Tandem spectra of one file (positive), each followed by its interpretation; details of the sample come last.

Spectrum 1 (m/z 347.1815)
186.1125 | 10000 = C9H16NO3+
86.0966 | 5352 = C5H12N+
293.1496 | 5254 = C15H21N2O4+ (loss of 3 H2O)
72.0811 | 3569 = C4H10N+
84.0810 | 3025 = C5H10N+
185.1652 | 2864 = C10H21N2O+
311.1596 | 2610 = C15H23N2O5+ (loss of 2 H2O)
150.0914 | 2307 = C9H12NO+
116.0707 | 1748 = C5H10NO2+
130.0865 | 1650 = C6H12NO2+
329.1702 | 1578 = C15H25N2O6+ (loss of H2O)
204.1231 | 1371 = C9H18NO4+
168.1022 | 862 = C9H14NO2+
215.1396 | 715 = C10H19N2O3+
70.0656 | 698 = C4H8N+
213.1601 | 642 = C11H21N2O2+
287.1972 | 638
138.0551 | 610 = C7H8NO2+
144.1019 | 346
194.0814 | 334
114.0552 | 313
152.1070 | 300
114.0913 | 293
187.1152 | 285
128.0709 | 283
87.0997 | 279
173.1285 | 247
212.0916 | 233
Result: C15H27N2O7+; most likely C15H26N2O7 as [M+H]+. No structure assigned. Class: Carboxylic acids and derivatives. Eluted at 33 s.

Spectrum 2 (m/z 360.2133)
86.0966 | 10000 = C5H12N+
185.1649 | 5898 = C10H21N2O+
72.0811 | 3555 = C4H10N+
213.1598 | 2191
148.0608 | 1179
247.1288 | 864 = C10H19N2O5+
84.0809 | 772
130.0501 | 281
129.1026 | 275
130.0863 | 252
261.1440 | 244 = C11H21N2O5+ (loss of C5H9NO)
116.0707 | 226 = C5H10NO2+
Result: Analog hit: Leucylvaline | CC(C)CC(N)C(=O)NC(C(=O)O)C(C)C | [M+H]+ | delta +129.0426 | +C5H7NO3. So [M+H]+ of C16H29N3O6. Treat the relationship as a lead only. Eluted at 35 s.

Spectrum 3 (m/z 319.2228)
84.0809 | 10000 = C5H10N+
130.0864 | 7026 = C6H12NO2+
319.2225 | 6919 = C15H31N2O5+ precursor
259.2012 | 1406 = C13H27N2O3+ (loss of C2H4O2)
190.1438 | 781 = C9H20NO3+
196.1696 | 629 = C12H22NO+
154.8281 | 439
70.0654 | 416 = C4H8N+
302.1150 | 396
132.8345 | 370
257.2211 | 362
247.0318 | 327
Result: C15H31N2O5+; most likely C15H30N2O5 as [M+H]+. No structure assigned. Class: Carboxylic acids and derivatives. Eluted at 72 s.

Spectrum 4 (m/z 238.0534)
238.0530 | 10000 = C11H12NO3S+ precursor
192.0475 | 2769 = C10H10NOS+ (loss of CH2O2)
150.0371 | 627 = C8H8NS+ (loss of C3H4O3)
179.1185 | 511
191.9755 | 492
90.0373 | 453 = C3H8NS+
170.0404 | 359 = C8H10O2S+•
Result: Ion formula probably C11H12NO3S+. Eluted at 105 s.

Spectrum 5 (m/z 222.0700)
205.0415 | 10000 = C12H10ClO+ (loss of NH3)
177.0465 | 7500 = C11H10Cl+ (loss of CH3NO)
142.0776 | 3394 = C11H10+•
170.0734 | 1707
222.0691 | 630 = C12H13ClNO+ precursor
141.0707 | 516 = C11H9+ (loss of CH4ClNO)
169.0651 | 504
163.0759 | 460
119.0497 | 449 = C8H7O+
187.0310 | 356
204.0571 | 308
74.0727 | 244
Result: The ion is C12H13ClNO+. Eluted at 116 s.

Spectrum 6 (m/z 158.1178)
158.1178 | 10000 = C8H16NO2+ precursor
97.0649 | 5508 = C6H9O+ (loss of C2H7NO)
69.0703 | 2094 = C5H9+ (loss of C3H7NO2)
97.1012 | 1196 = C7H13+ (loss of CH3NO2)
125.0024 | 844
55.0548 | 751 = C4H7+
140.1072 | 523 = C8H14NO+ (loss of H2O)
106.9920 | 452
97.0076 | 449
95.0855 | 354 = C7H11+ (loss of CH5NO2)
143.0733 | 299
55.9348 | 296
128.9505 | 241
83.0493 | 159
86.0962 | 139
130.0655 | 129
112.1122 | 126
84.0812 | 124
70.0653 | 122
57.0339 | 122
98.0678 | 120
135.9454 | 119
53.0391 | 116
146.9614 | 116
Result: The ion is C8H16NO2+. Eluted at 121 s.

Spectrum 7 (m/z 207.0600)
125.0153 | 10000 = C7H6Cl+ (loss of C5H6O)
207.0572 | 7881 = C12H12ClO+ precursor
179.0623 | 4585 = C11H12Cl+ (loss of CO)
138.9945 | 1686 = C7H4ClO+ (loss of C5H8)
67.0546 | 1426 = C5H7+
163.0309 | 1202 = C10H8Cl+ (loss of C2H4O)
189.0464 | 1014 = C12H10Cl+ (loss of H2O)
95.0492 | 910 = C6H7O+
165.0102 | 902 = C9H6ClO+ (loss of C3H6)
141.0101 | 639 = C7H6ClO+ (loss of C5H6)
151.0310 | 627 = C9H8Cl+ (loss of C3H4O)
154.0779 | 504
153.0700 | 465 = C12H9+ (loss of H3ClO)
126.0185 | 310
144.0931 | 272
143.0856 | 257
165.0467 | 247
137.0157 | 244
172.0880 | 236
Result: The ion is C12H12ClO+. Class: Benzene and substituted derivatives. Eluted at 147 s.

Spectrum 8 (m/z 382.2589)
382.2597 | 10000 = C21H36NO5+ precursor
364.2481 | 1593 = C21H34NO4+ (loss of H2O)
346.2374 | 865 = C21H32NO3+ (loss of 2 H2O)
244.1902 | 739 = C13H26NO3+
230.1758 | 738 = C12H24NO3+
328.2272 | 732 = C21H30NO2+ (loss of 3 H2O)
91.0543 | 731 = C7H7+
94.0652 | 484 = C6H8N+
226.1798 | 419 = C13H24NO2+
105.0698 | 398 = C8H9+
121.0648 | 375 = C8H9O+
152.0565 | 296
212.1654 | 287 = C12H22NO2+
310.2168 | 263 = C21H28NO+ (loss of H8O4)
84.0809 | 246 = C5H10N+
110.0713 | 230
194.1537 | 221 = C12H20NO+
82.0652 | 149 = C5H8N+
365.2503 | 143
70.0654 | 141 = C4H8N+
116.0704 | 135 = C5H10NO2+
133.0647 | 131 = C9H9O+
74.0603 | 127 = C3H8NO+
364.2047 | 124
117.0698 | 122 = C9H9+
260.1845 | 121
208.1707 | 109 = C13H22NO+
329.2326 | 106
Result: C21H36NO5+; most likely C21H35NO5 as [M+H]+. No structure assigned. Eluted at 162 s.

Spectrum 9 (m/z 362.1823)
362.1813 | 10000 = C17H24N5O4+ precursor
344.1712 | 5723 = C17H22N5O3+ (loss of H2O)
120.0807 | 2827 = C8H10N+
70.0655 | 1857 = C4H8N+
247.1440 | 1606 = C14H19N2O2+
116.0706 | 1547 = C5H10NO2+
84.0809 | 1188 = C5H10N+
326.1616 | 1167 = C17H20N5O2+ (loss of 2 H2O)
86.0964 | 1001 = C5H12N+
263.1389 | 511 = C14H19N2O3+ (loss of C3H5N3O)
72.0812 | 429 = C4H10N+
345.1752 | 420
160.0620 | 386 = C7H6N5+
126.0804 | 375
344.2416 | 334
230.1190 | 328
326.2307 | 313
178.8320 | 290
126.0905 | 280
107.0493 | 275 = C7H7O+
260.0628 | 264
88.0756 | 263 = C4H10NO+
136.9397 | 261
111.8753 | 249
79.0546 | 246 = C6H7+
Result: Best formula C17H23N5O4 as [M+H]+; not identified further. Eluted at 163 s.

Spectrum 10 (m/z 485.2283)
423.2280 | 10000 = C25H31N2O4+ (loss of CH2O3)
295.1563 | 3618 = C19H21NO2+•
294.1486 | 2583 = C19H20NO2+
363.2057 | 2312 = C23H27N2O2+
180.1019 | 2196 = C10H14NO2+
424.2312 | 968
350.2003 | 960
316.1781 | 904
298.1438 | 843 = C18H20NO3+
84.0809 | 823 = C5H10N+
110.0712 | 784
257.1633 | 728
467.2194 | 688 = C26H31N2O6+ (loss of H2O)
296.1620 | 673
244.1326 | 660 = C15H18NO2+
317.1855 | 660 = C18H25N2O3+
70.0654 | 607 = C4H8N+
439.2237 | 537 = C25H31N2O5+ (loss of CH2O2)
156.0769 | 471
120.0810 | 467 = C8H10N+
116.0720 | 461
85.8652 | 428
140.1083 | 372
85.1023 | 363
Result: Precursor ion composition C26H33N2O7+; no structure assigned. Eluted at 163 s.

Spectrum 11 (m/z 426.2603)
426.2600 | 10000 = C21H36N3O6+ precursor
110.0713 | 5391 = C5H8N3+
380.2552 | 2085 = C20H34N3O4+ (loss of CH2O2)
156.0766 | 1826 = C6H10N3O2+
95.0605 | 971 = C5H7N2+
70.0654 | 934 = C4H8N+
83.0605 | 884 = C4H7N2+
84.0809 | 404 = C5H10N+
364.4501 | 289
86.0967 | 287 = C5H12N+
112.0868 | 266 = C5H10N3+
367.7130 | 266
228.1598 | 254 = C12H22NO3+
301.2522 | 254
205.2299 | 244
411.0710 | 236
145.0019 | 234
178.8397 | 224
99.0110 | 216
Result: Ion C21H36N3O6+; neutral C21H35N3O6, RDBE 6; structure open. Eluted at 184 s.

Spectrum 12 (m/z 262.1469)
262.1474 | 10000 = C12H24NO3S+ precursor
81.0701 | 3191 = C6H9+
141.1273 | 2323 = C9H17O+
216.1411 | 2297 = C11H22NOS+ (loss of CH2O2)
67.0545 | 1649 = C5H7+
120.0109 | 1315 = C3H6NO2S+
105.0699 | 1252 = C8H9+
93.0699 | 1238 = C7H9+
69.0703 | 1216 = C5H9+
95.0855 | 1170 = C7H11+
179.0701 | 1057
84.0810 | 701 = C5H10N+
123.1164 | 677 = C9H15+
79.0544 | 571 = C6H7+
120.0811 | 526 = C8H10N+
116.0707 | 470 = C5H10NO2+
91.0544 | 453 = C7H7+
216.1053 | 412 = C10H18NO2S+ (loss of C2H6O)
100.0755 | 406 = C5H10NO+
172.1153 | 406 = C9H18NS+ (loss of C3H6O3)
55.0548 | 386 = C4H7+
122.0274 | 383 = C3H8NO2S+
133.1011 | 381 = C10H13+
70.0652 | 379 = C4H8N+
245.1202 | 370 = C12H21O3S+ (loss of NH3)
171.1169 | 351
251.0878 | 343
145.1013 | 337 = C11H13+
Result: C12H24NO3S+; most likely C12H23NO3S as [M+H]+. No structure assigned. Eluted at 193 s.

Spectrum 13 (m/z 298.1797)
298.1794 | 10000 = C19H24NO2+ precursor
168.0810 | 2317 = C12H10N+
280.1693 | 1465 = C19H22NO+ (loss of H2O)
93.0700 | 1170 = C7H9+
275.0573 | 949
182.0964 | 574 = C13H12N+
91.0543 | 548 = C7H7+
81.0702 | 510 = C6H9+
131.0858 | 476 = C10H11+
145.1007 | 465 = C11H13+
281.1151 | 450
184.1124 | 446 = C13H14N+
170.0957 | 436 = C12H12N+
251.1809 | 436
171.1169 | 420 = C13H15+
95.0856 | 414 = C7H11+
107.0490 | 403 = C7H7O+
183.1173 | 402 = C14H15+
133.0652 | 396 = C9H9O+
144.0809 | 385 = C10H10N+
197.1329 | 372 = C15H17+
279.1539 | 353
159.1172 | 351 = C12H15+
156.0800 | 347 = C11H10N+
253.1952 | 347
195.1177 | 336 = C15H15+
105.0698 | 323 = C8H9+
185.1323 | 318 = C14H17+
Result: The ion is C19H24NO2+. Eluted at 223 s.

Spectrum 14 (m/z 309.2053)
81.0700 | 10000 = C6H9+
291.1946 | 7148 = C18H27O3+ (loss of H2O)
263.0808 | 6460
109.0649 | 5264 = C7H9O+
309.2072 | 4146 = C18H29O4+ precursor
93.0702 | 3525 = C7H9+
95.0854 | 3335 = C7H11+
107.0855 | 2754 = C8H11+
125.0960 | 2727 = C8H13O+
105.0699 | 2686 = C8H9+
121.1011 | 2656 = C9H13+
281.0920 | 2546
135.1169 | 2355 = C10H15+
79.0543 | 2345 = C6H7+
273.1859 | 2340 = C18H25O2+ (loss of 2 H2O)
67.0546 | 2285 = C5H7+
123.0804 | 2213 = C8H11O+
99.0805 | 2092 = C6H11O+
69.0702 | 1998 = C5H9+
133.1012 | 1954 = C10H13+
95.0492 | 1810 = C6H7O+
109.1015 | 1793 = C8H13+
147.1166 | 1176 = C11H15+
83.0856 | 1165 = C6H11+
97.0650 | 1152 = C6H9O+
137.0966 | 1019 = C9H13O+
119.0854 | 1019 = C9H11+
159.1169 | 987 = C12H15+
Result: The ion is C18H29O4+. Eluted at 230 s.

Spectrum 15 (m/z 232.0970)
144.0807 | 10000 = C10H10N+ (loss of C3H4O3)
204.1019 | 6895 = C12H14NO2+ (loss of CO)
186.0913 | 5596 = C12H12NO+ (loss of CH2O2)
158.0965 | 3066 = C11H12N+ (loss of C2H2O3)
232.0981 | 1989 = C13H14NO3+ precursor
185.1331 | 1481
105.0702 | 1356 = C8H9+
119.0859 | 673 = C9H11+
145.1015 | 650 = C11H13+ (loss of C2HNO3)
143.0860 | 624 = C11H11+ (loss of C2H3NO3)
157.1017 | 605 = C12H13+ (loss of CHNO3)
93.0703 | 545 = C7H9+
171.1172 | 509
81.0701 | 506 = C6H9+
121.1017 | 503
131.0859 | 493 = C10H11+
147.0808 | 482 = C10H11O+ (loss of C3H3NO2)
187.1113 | 457
133.1013 | 441 = C10H13+ (loss of C3HNO3)
187.0958 | 353
95.0488 | 340
97.1011 | 338
107.0856 | 334
145.0854 | 316
170.0956 | 307
55.0551 | 307
134.9389 | 286
Result: The ion is C13H14NO3+. Eluted at 238 s.

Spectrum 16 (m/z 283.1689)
283.1694 | 10000 = C19H23O2+ precursor
237.1642 | 4148 = C18H21+ (loss of CH2O2)
189.0914 | 2069 = C12H13O2+ (loss of C7H10)
143.0857 | 1619 = C11H11+
131.0855 | 1594 = C10H11+
227.1060 | 1214 = C15H15O2+ (loss of C4H8)
169.1014 | 1139 = C13H13+
81.0700 | 644 = C6H9+
95.0855 | 641 = C7H11+
209.1323 | 590 = C16H17+ (loss of C3H6O2)
119.0855 | 550 = C9H11+
155.0852 | 544 = C12H11+
213.0919 | 524 = C14H13O2+ (loss of C5H10)
210.1416 | 510
203.1068 | 496 = C13H15O2+ (loss of C6H8)
195.1171 | 482 = C15H15+ (loss of C4H8O2)
197.1336 | 459 = C15H17+ (loss of C4H6O2)
147.1154 | 447
107.0855 | 375 = C8H11+
121.1010 | 373 = C9H13+
84.0808 | 368
223.1492 | 348 = C17H19+ (loss of C2H4O2)
117.0700 | 340 = C9H9+
133.1017 | 339 = C10H13+
91.0544 | 332 = C7H7+
105.0699 | 307 = C8H9+
138.1750 | 299
69.0702 | 295 = C5H9+
Result: The ion is C19H23O2+. Eluted at 240 s.

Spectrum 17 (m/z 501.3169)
84.0809 | 10000 = C5H10N+
501.3140 | 3044 = C25H45N2O8+ precursor
104.1071 | 1549 = C5H14NO+
169.0970 | 1437 = C8H13N2O2+
455.3114 | 1368 = C24H43N2O6+ (loss of CH2O2)
139.1119 | 1145 = C9H15O+
215.1020 | 1036 = C9H15N2O4+
211.1321 | 979 = C12H19O3+
173.1171 | 562 = C9H17O3+
293.2122 | 335
151.0868 | 333
95.0855 | 287
109.1012 | 278
151.1116 | 277
119.0856 | 267
95.0492 | 235
93.0697 | 217
149.0964 | 213
Result: Formula C25H44N2O8 ([M+H]+), rings plus double bonds: 5. No structure assigned. Eluted at 250 s.

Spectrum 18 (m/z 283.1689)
237.1640 | 10000 = C18H21+ (loss of CH2O2)
283.1696 | 6304 = C19H23O2+ precursor
227.1075 | 3286 = C15H15O2+ (loss of C4H8)
181.1007 | 2114 = C14H13+
195.1167 | 1317 = C15H15+ (loss of C4H8O2)
143.0858 | 1165 = C11H11+
81.0701 | 1101 = C6H9+
169.1017 | 1086 = C13H13+
189.0900 | 893
203.1067 | 564 = C13H15O2+ (loss of C6H8)
159.1171 | 504 = C12H15+
95.0855 | 488 = C7H11+
213.0910 | 470 = C14H13O2+ (loss of C5H10)
155.0854 | 450 = C12H11+
157.1011 | 393
107.0855 | 386
238.1684 | 381
131.0855 | 380
121.1016 | 379
69.0702 | 366
187.1481 | 362
105.0698 | 355
209.1318 | 340
241.1238 | 307
183.1162 | 306
91.0541 | 288
223.1481 | 278
67.0545 | 277
Result: Ion formula probably C19H23O2+. Eluted at 276 s.

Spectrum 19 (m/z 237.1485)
191.1431 | 10000 = C13H19O+ (loss of CH2O2)
237.1466 | 6992 = C14H21O3+ precursor
95.0856 | 4529 = C7H11+
177.1275 | 4207 = C12H17O+ (loss of C2H4O2)
219.1378 | 3723 = C14H19O2+ (loss of H2O)
81.0700 | 3628 = C6H9+
109.0650 | 3511 = C7H9O+
135.0805 | 2622 = C9H11O+
121.0646 | 2534 = C8H9O+
107.0855 | 2244 = C8H11+
67.0546 | 2131 = C5H7+
109.1015 | 1876 = C8H13+
193.1587 | 1124 = C13H21O+ (loss of CO2)
107.0491 | 1094 = C7H7O+
145.1011 | 1089 = C11H13+ (loss of C3H8O3)
69.0704 | 1066 = C5H9+
93.0702 | 1057 = C7H9+
137.0957 | 1024 = C9H13O+
201.1268 | 946 = C14H17O+ (loss of 2 H2O)
119.0856 | 918 = C9H11+
163.0762 | 792 = C10H11O2+ (loss of C4H10O)
79.0546 | 731 = C6H7+
167.0713 | 714 = C9H11O3+ (loss of C5H10)
55.0548 | 701 = C4H7+
177.1640 | 690
91.0540 | 676 = C7H7+
163.1109 | 674 = C11H15O+ (loss of C3H6O2)
159.1165 | 670
Result: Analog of Dihydroactinidiolide (CC1(C)CCCC2(C)OC(=O)C=C12); mass difference +56.0262, +C3H4O. Likely C14H20O3, observed as [M+H]+. Treat the relationship as a lead only. Eluted at 290 s.

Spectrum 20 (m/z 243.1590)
159.1170 | 10000 = C12H15+ (loss of CH8O4)
95.0856 | 9172 = C7H11+
173.1319 | 8686
145.1016 | 8604 = C11H13+ (loss of C2H10O4)
81.0703 | 4747 = C6H9+
187.1484 | 4514
147.1165 | 4081 = C11H15+ (loss of C2H8O4)
119.0859 | 3963 = C9H11+
109.1013 | 3951 = C8H13+
133.1015 | 3590 = C10H13+
161.1325 | 3443 = C12H17+ (loss of CH6O4)
131.0852 | 3441 = C10H11+
226.0804 | 3075
60.0448 | 2806
67.0545 | 2688 = C5H7+
187.1118 | 2678
107.0858 | 2644 = C8H11+
198.9554 | 2299
69.0703 | 2268 = C5H9+
91.0340 | 2244
111.0512 | 2208
137.9837 | 2107
65.0197 | 2020
61.9433 | 1811
Result: The ion is C13H23O4+. Eluted at 302 s.

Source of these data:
Organism: Mus musculus
Acquired on: Q Exactive
Treatment: MV
Strain: C57BL/6N
Latitude and longitude as deposited: 42.06 N, 87.67 W
Method: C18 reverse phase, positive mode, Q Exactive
Time: surgery
Extract: methanol-water (1:1)
Sleep: ad libitum
Material: stool
Title: ONR Primary - Stool
MassIVE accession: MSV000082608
